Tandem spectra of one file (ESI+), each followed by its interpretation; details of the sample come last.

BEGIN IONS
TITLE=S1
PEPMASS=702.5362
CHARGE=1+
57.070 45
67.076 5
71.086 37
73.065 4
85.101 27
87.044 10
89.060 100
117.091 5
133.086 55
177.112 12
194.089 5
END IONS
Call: Ion C35H76NO12+, likely [M+NH4]+ of C35H72O12; structure open. Likely class: Organooxygen compounds. (p = 0.95). RT 6.9 min.
Candidates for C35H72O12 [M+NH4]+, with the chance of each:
- CCCCCCCCCCCCCOCCOCCOCCOCCOCCOCCOCCOCCOCCOCCOCCO, p=30%
- CC(C)CCCCCCCCCCOCCOCCOCCOCCOCCOCCOCCOCCOCCOCCOCCO, p=8%
- none of these, p=62%
Fragment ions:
- 57.070 C4H9+
- 71.086 C5H11+
- 73.065 C4H9O+
- 85.101 C6H13+
- 87.044 C4H7O2+
- 89.060 C4H9O2+
- 117.091 C6H13O2+
- 133.086 C6H13O3+
- 177.112 C8H17O4+

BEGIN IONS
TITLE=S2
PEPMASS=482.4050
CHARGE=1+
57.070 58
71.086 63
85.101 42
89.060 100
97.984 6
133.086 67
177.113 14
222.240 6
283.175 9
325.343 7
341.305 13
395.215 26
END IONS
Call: Ion C25H56NO7+, likely [M+NH4]+ of C25H52O7; structure open. Likely class: Organooxygen compounds. (p = 0.96). RT 6.9 min.
Candidates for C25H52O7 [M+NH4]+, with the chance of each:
- CCCCCCCCCCCCCOCCOCCOCCOCCOCCOCCO, p=30%
- CC(C)CCCCCCCCCCOCCOCCOCCOCCOCCOCCO, p=11%
- none of these, p=59%
Fragment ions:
- 57.070 C4H9+
- 71.086 C5H11+
- 85.101 C6H13+
- 283.175 C12H27O7+ (C13H29N lost)

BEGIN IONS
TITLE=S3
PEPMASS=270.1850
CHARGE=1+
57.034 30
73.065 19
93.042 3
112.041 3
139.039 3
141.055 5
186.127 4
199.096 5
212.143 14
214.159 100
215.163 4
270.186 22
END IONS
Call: Ion C18H24NO+, likely [M+H]+ of C18H23NO; structure open. (p = 0.94). RT 6.9 min.
Fragment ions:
- 57.034 C3H5O+
- 73.065 C4H9O+ (C14H15N lost)
- 212.143 C15H18N+ (C3H6O lost)
- 214.159 C15H20N+ (C3H4O lost)
- 270.186 C18H24NO+ precursor

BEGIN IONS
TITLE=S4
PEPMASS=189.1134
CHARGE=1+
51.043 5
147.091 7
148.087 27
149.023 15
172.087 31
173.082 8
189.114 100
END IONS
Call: Composition C10H13N4+; not identified further. (p = 0.92). RT 6.9 min.
Fragment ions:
- 147.091 C9H11N2+ (CH2N2 lost)
- 148.087 C8H10N3+ (C2H3N lost)
- 172.087 C10H10N3+ (NH3 lost)
- 173.082 C9H9N4+ (CH4 lost)
- 189.114 C10H13N4+ precursor

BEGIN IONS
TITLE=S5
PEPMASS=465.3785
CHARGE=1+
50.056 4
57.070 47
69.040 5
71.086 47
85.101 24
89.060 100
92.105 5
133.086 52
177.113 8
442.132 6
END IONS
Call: Ion C25H53O7+, likely [M+H]+ of C25H52O7; structure open. (p = 0.96). RT 7.0 min.
Candidates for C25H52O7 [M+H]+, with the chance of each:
- CCCCCCCCCCCCCOCCOCCOCCOCCOCCOCCO, p=30%
- CC(C)CCCCCCCCCCOCCOCCOCCOCCOCCOCCO, p=12%
- none of these, p=58%
Fragment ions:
- 57.070 C4H9+
- 71.086 C5H11+
- 85.101 C6H13+

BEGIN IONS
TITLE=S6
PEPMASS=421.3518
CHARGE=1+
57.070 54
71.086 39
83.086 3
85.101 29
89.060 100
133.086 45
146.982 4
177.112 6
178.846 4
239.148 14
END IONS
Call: Ion C23H49O6+, likely [M+H]+ of C23H48O6; structure open. Likely class: Organooxygen compounds. (p = 0.97). RT 7.0 min.
Candidates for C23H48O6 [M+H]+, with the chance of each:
- 2-[2-[2-[2-(2-tridecoxyethoxy)ethoxy]ethoxy]ethoxy]ethanol, CCCCCCCCCCCCCOCCOCCOCCOCCOCCO, p=48%
- none of these, p=52%
Fragment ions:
- 57.070 C4H9+
- 71.086 C5H11+
- 85.101 C6H13+

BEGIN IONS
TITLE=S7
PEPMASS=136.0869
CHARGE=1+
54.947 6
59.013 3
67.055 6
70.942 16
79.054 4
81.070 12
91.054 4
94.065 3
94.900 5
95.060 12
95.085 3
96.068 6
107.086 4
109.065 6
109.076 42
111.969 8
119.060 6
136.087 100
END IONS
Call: Composition C7H10N3+; not identified further. (p = 1.00). RT 7.0 min.
Fragment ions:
- 67.055 C5H7+ (C2H3N3 lost)
- 79.054 C6H7+ (CH3N3 lost)
- 81.070 C6H9+ (CHN3 lost)
- 94.065 C6H8N+ (CH2N2 lost)
- 95.060 C5H7N2+ (C2H3N lost)
- 109.076 C6H9N2+ (HCN lost)
- 119.060 C7H7N2+ (NH3 lost)
- 136.087 C7H10N3+ precursor

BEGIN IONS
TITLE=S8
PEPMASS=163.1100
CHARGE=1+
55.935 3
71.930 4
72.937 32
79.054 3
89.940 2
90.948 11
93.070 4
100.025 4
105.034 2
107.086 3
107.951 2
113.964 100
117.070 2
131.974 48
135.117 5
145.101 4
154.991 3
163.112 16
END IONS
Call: Not annotated. RT 7.0 min.

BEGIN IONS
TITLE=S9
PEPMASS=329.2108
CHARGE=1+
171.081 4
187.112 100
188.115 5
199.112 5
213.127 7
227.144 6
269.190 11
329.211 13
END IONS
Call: Composition C21H29O3+; not identified further. Likely class: Prenol lipids. (p = 1.00). RT 7.0 min.
Fragment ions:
- 171.081 C12H11O+ (C9H18O2 lost)
- 187.112 C13H15O+ (C8H14O2 lost)
- 199.112 C14H15O+ (C7H14O2 lost)
- 213.127 C15H17O+ (C6H12O2 lost)
- 227.144 C16H19O+ (C5H10O2 lost)
- 269.190 C19H25O+ (C2H4O2 lost)
- 329.211 C21H29O3+ precursor

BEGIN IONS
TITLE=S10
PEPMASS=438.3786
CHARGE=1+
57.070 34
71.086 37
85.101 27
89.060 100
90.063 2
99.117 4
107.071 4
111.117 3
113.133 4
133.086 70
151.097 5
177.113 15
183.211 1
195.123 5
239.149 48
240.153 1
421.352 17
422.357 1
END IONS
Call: Ion C23H52NO6+, likely [M+NH4]+ of C23H48O6; structure open. Likely class: Organooxygen compounds. (p = 0.99). RT 7.2 min.
Candidates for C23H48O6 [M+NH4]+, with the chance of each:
- 2-[2-[2-[2-(2-tridecoxyethoxy)ethoxy]ethoxy]ethoxy]ethanol, CCCCCCCCCCCCCOCCOCCOCCOCCOCCO, p=30%
- none of these, p=70%
Fragment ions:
- 57.070 C4H9+
- 71.086 C5H11+
- 85.101 C6H13+
- 151.097 C6H15O4+
- 195.123 C8H19O5+
- 239.149 C10H23O6+ (C13H29N lost)
- 421.352 C23H49O6+ (NH3 lost)

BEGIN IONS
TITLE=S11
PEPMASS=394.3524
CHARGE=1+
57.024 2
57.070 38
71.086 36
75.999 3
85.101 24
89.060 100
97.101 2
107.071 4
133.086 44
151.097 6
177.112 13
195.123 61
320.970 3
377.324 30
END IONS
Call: Ion C21H48NO5+, likely [M+NH4]+ of C21H44O5; structure open. Likely class: Organooxygen compounds. (p = 0.99). RT 7.3 min.
Candidates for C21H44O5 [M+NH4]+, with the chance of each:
- 2-[2-[2-(2-tridecoxyethoxy)ethoxy]ethoxy]ethanol, CCCCCCCCCCCCCOCCOCCOCCOCCO, p=30%
- 2-[2-[2-[2-(11-methyldodecoxy)ethoxy]ethoxy]ethoxy]ethanol, CC(C)CCCCCCCCCCOCCOCCOCCOCCO, p=5%
- none of these, p=65%
Fragment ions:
- 57.070 C4H9+
- 71.086 C5H11+
- 85.101 C6H13+
- 151.097 C6H15O4+
- 195.123 C8H19O5+ (C13H29N lost)

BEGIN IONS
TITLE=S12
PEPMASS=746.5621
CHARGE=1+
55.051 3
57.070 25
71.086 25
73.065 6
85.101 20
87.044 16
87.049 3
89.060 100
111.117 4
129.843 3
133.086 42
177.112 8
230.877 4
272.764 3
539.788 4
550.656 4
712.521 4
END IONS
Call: Ion C37H80NO13+, likely [M+NH4]+ of C37H76O13; structure open. Likely class: Organooxygen compounds. (p = 0.96). RT 7.4 min.
Candidates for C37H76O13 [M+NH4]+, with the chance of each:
- CCCCCCCCCCCCCOCCOCCOCCOCCOCCOCCOCCOCCOCCOCCOCCOCCO, p=30%
- CC(C)CCCCCCCCCCOCCOCCOCCOCCOCCOCCOCCOCCOCCOCCOCCOCCO, p=6%
- none of these, p=64%
Fragment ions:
- 57.070 C4H9+
- 71.086 C5H11+
- 73.065 C4H9O+
- 85.101 C6H13+
- 87.044 C4H7O2+
- 89.060 C4H9O2+
- 111.117 C8H15+
- 133.086 C6H13O3+
- 177.112 C8H17O4+

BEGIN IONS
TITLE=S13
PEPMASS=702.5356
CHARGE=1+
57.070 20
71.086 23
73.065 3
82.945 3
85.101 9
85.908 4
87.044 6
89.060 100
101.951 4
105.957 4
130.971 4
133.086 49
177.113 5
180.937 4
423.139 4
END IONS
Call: Ion C35H76NO12+, likely [M+NH4]+ of C35H72O12; structure open. (p = 0.93). RT 7.4 min.
Candidates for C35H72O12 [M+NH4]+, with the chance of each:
- CCCCCCCCCCCCCOCCOCCOCCOCCOCCOCCOCCOCCOCCOCCOCCO, p=30%
- CC(C)CCCCCCCCCCOCCOCCOCCOCCOCCOCCOCCOCCOCCOCCOCCO, p=8%
- none of these, p=62%
Fragment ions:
- 57.070 C4H9+
- 71.086 C5H11+
- 85.101 C6H13+
- 87.044 C4H7O2+
- 89.060 C4H9O2+
- 133.086 C6H13O3+
- 177.113 C8H17O4+

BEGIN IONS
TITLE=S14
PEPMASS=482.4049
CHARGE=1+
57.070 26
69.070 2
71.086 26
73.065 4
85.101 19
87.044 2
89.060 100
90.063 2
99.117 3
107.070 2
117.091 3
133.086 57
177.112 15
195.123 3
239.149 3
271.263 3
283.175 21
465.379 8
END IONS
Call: Ion C25H56NO7+, likely [M+NH4]+ of C25H52O7; structure open. (p = 1.00). RT 7.4 min.
Candidates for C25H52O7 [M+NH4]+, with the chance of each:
- CCCCCCCCCCCCCOCCOCCOCCOCCOCCOCCO, p=30%
- CC(C)CCCCCCCCCCOCCOCCOCCOCCOCCOCCO, p=11%
- none of these, p=59%
Fragment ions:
- 57.070 C4H9+
- 71.086 C5H11+
- 73.065 C4H9O+
- 85.101 C6H13+
- 283.175 C12H27O7+ (C13H29N lost)
- 465.379 C25H53O7+ (NH3 lost)

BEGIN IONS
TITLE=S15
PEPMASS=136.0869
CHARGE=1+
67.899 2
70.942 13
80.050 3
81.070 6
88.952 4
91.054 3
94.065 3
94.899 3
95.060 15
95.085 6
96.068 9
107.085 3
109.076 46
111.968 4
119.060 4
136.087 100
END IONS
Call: Composition C7H10N3+; not identified further. (p = 1.00). RT 7.5 min.
Fragment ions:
- 80.050 C5H6N+ (C2H4N2 lost)
- 81.070 C6H9+ (CHN3 lost)
- 94.065 C6H8N+ (CH2N2 lost)
- 95.060 C5H7N2+ (C2H3N lost)
- 109.076 C6H9N2+ (HCN lost)
- 119.060 C7H7N2+ (NH3 lost)
- 136.087 C7H10N3+ precursor

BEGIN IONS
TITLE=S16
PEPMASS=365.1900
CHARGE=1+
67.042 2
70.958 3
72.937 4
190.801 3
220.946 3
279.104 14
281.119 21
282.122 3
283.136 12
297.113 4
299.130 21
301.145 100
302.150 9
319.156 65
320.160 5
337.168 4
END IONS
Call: Not annotated. RT 7.5 min.

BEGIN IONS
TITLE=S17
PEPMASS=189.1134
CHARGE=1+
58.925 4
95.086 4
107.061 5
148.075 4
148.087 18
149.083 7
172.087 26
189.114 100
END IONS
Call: Composition C10H13N4+; not identified further. (p = 1.00). RT 7.6 min.
Fragment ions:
- 95.086 C7H11+ (C3H2N4 lost)
- 107.061 C6H7N2+ (C4H6N2 lost)
- 148.075 C7H8N4+•
- 148.087 C8H10N3+ (C2H3N lost)
- 149.083 C7H9N4+ (C3H4 lost)
- 172.087 C10H10N3+ (NH3 lost)
- 189.114 C10H13N4+ precursor

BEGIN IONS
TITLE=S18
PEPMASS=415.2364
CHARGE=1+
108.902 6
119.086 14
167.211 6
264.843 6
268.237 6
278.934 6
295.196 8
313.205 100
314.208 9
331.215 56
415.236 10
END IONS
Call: No confident match or formula. RT 7.8 min.

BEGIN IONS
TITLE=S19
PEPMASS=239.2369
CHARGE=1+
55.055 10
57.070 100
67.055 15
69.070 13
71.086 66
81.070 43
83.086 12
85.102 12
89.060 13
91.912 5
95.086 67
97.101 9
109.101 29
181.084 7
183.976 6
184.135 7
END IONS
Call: Composition C16H31O+; not identified further. (p = 1.00). RT 7.8 min.
Fragment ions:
- 55.055 C4H7+ (C12H24O lost)
- 57.070 C4H9+ (C12H22O lost)
- 67.055 C5H7+ (C11H24O lost)
- 69.070 C5H9+ (C11H22O lost)
- 71.086 C5H11+ (C11H20O lost)
- 81.070 C6H9+ (C10H22O lost)
- 83.086 C6H11+ (C10H20O lost)
- 85.102 C6H13+ (C10H18O lost)
- 95.086 C7H11+ (C9H20O lost)
- 97.101 C7H13+ (C9H18O lost)
- 109.101 C8H13+ (C8H18O lost)

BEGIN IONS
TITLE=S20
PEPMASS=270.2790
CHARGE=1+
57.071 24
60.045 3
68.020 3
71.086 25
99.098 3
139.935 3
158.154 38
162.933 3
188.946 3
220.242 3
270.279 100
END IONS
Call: Ion C17H36NO+, likely [M+H]+ of C17H35NO; structure open. (p = 0.96). RT 7.8 min.
Candidates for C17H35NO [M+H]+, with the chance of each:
- N,N-bis(2-ethylhexyl)formamide, CCCCC(CC)CN(C=O)CC(CC)CCCC, p=28%
- N,N-dioctylformamide, CCCCCCCCN(C=O)CCCCCCCC, p=6%
- N-octylnonanamide, CCCCCCCCNC(=O)CCCCCCCC, p=4%
- none of these, p=62%
Fragment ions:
- 57.071 C4H9+
- 60.045 C2H6NO+
- 71.086 C5H11+ (C12H25NO lost)
- 158.154 C9H20NO+ (C8H16 lost)
- 270.279 C17H36NO+ precursor

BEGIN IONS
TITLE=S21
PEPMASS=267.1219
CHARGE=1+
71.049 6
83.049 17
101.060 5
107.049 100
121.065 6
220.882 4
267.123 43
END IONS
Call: Composition C14H19O5+; not identified further. (p = 0.99). RT 7.9 min.
Fragment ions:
- 71.049 C4H7O+ (C10H12O4 lost)
- 83.049 C5H7O+ (C9H12O4 lost)
- 101.060 C5H9O2+ (C9H10O3 lost)
- 107.049 C7H7O+ (C7H12O4 lost)
- 121.065 C8H9O+ (C6H10O4 lost)
- 267.123 C14H19O5+ precursor

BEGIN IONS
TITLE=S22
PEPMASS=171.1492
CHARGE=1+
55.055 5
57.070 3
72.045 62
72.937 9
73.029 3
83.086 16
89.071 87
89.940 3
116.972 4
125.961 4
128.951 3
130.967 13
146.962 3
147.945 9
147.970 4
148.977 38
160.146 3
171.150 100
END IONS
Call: Ion C9H19N2O+, likely [M+H]+ of C9H18N2O; structure open. (p = 0.97). RT 8.0 min.
Candidates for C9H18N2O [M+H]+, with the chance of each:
- 3-Cyclohexyl-1,1-dimethylurea, CN(C)C(=O)NC1CCCCC1, p=46%
- none of these, p=54%
Fragment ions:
- 55.055 C4H7+ (C5H12N2O lost)
- 72.045 C3H6NO+ (C6H13N lost)
- 83.086 C6H11+ (C3H8N2O lost)
- 89.071 C3H9N2O+ (C6H10 lost)
- 171.150 C9H19N2O+ precursor

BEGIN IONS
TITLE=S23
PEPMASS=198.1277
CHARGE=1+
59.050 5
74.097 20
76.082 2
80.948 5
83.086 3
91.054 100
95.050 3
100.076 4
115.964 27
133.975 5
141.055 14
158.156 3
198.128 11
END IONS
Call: Composition C14H16N+; not identified further. Likely class: Benzene and substituted derivatives. (p = 1.00). RT 8.0 min.
Fragment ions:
- 91.054 C7H7+ (C7H9N lost)
- 198.128 C14H16N+ precursor

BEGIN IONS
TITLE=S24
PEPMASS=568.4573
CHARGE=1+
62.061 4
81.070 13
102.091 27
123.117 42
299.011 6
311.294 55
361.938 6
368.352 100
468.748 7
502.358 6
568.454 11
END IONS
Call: Ion C33H62NO6+, likely [M+H]+ of C33H61NO6; structure open. Likely class: Fatty Acyls. (p = 0.96). RT 8.1 min.
Candidates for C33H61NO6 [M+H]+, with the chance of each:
- CCCCCCCCCCCCCCCCCC(=O)OCCN1C(C)(C)CC(OC(=O)CCC(=O)O)CC1(C)C (in silico), p=22%
- none of these, p=78%
Fragment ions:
- 62.061 C2H8NO+
- 81.070 C6H9+
- 102.091 C5H12NO+
- 123.117 C9H15+
- 311.294 C20H39O2+
- 368.352 C23H46NO2+
- 568.454 C33H62NO6+ precursor

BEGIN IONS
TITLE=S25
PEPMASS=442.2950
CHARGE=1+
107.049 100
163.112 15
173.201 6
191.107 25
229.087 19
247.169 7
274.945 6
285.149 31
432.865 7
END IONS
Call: Ion C27H40NO4+, likely [M+NH4]+ of C27H36O4; structure open. (p = 0.95). RT 8.2 min.
Fragment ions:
- 107.049 C7H7O+
- 163.112 C11H15O+
- 191.107 C12H15O2+
- 229.087 C14H13O3+
- 247.169 C16H23O2+ (C11H17NO2 lost)
- 285.149 C18H21O3+ (C9H19NO lost)

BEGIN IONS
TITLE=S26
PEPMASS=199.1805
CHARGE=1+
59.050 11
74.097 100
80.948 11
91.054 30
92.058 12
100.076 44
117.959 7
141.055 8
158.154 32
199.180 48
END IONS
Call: Composition C11H23N2O+; not identified further. Likely class: Organic carbonic acids and derivatives. (p = 0.96). RT 8.2 min.
Fragment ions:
- 59.050 C3H7O+ (C8H16N2 lost)
- 74.097 C4H12N+ (C7H11NO lost)
- 91.054 C7H7+ (C4H16N2O lost)
- 100.076 C5H10NO+ (C6H13N lost)
- 158.154 C9H20NO+ (C2H3N lost)
- 199.180 C11H23N2O+ precursor

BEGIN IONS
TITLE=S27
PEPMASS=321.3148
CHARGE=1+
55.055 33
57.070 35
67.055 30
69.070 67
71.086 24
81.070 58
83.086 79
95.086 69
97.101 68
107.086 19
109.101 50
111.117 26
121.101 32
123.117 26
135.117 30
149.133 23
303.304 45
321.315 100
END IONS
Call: Composition C22H41O+; not identified further. Likely class: Fatty Acyls. (p = 1.00). RT 8.2 min.
Fragment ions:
- 55.055 C4H7+
- 57.070 C4H9+
- 67.055 C5H7+
- 69.070 C5H9+
- 71.086 C5H11+
- 81.070 C6H9+
- 83.086 C6H11+
- 95.086 C7H11+
- 97.101 C7H13+
- 107.086 C8H11+
- 109.101 C8H13+
- 111.117 C8H15+
- 121.101 C9H13+
- 123.117 C9H15+ (C13H26O lost)
- 135.117 C10H15+ (C12H26O lost)
- 149.133 C11H17+ (C11H24O lost)
- 303.304 C22H39+ (H2O lost)
- 321.315 C22H41O+ precursor

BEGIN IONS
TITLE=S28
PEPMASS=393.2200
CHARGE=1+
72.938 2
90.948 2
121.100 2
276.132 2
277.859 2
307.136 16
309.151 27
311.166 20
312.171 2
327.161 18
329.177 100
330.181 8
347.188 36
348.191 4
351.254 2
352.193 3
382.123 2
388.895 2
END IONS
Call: No annotation. RT 8.2 min.

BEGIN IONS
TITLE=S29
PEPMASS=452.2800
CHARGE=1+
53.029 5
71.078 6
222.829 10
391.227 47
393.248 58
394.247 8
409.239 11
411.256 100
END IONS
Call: No annotation. RT 8.2 min.

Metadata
Acquired on: Q Exactive
This injection: run type: blank
Title: SEED - Saliva Dataset
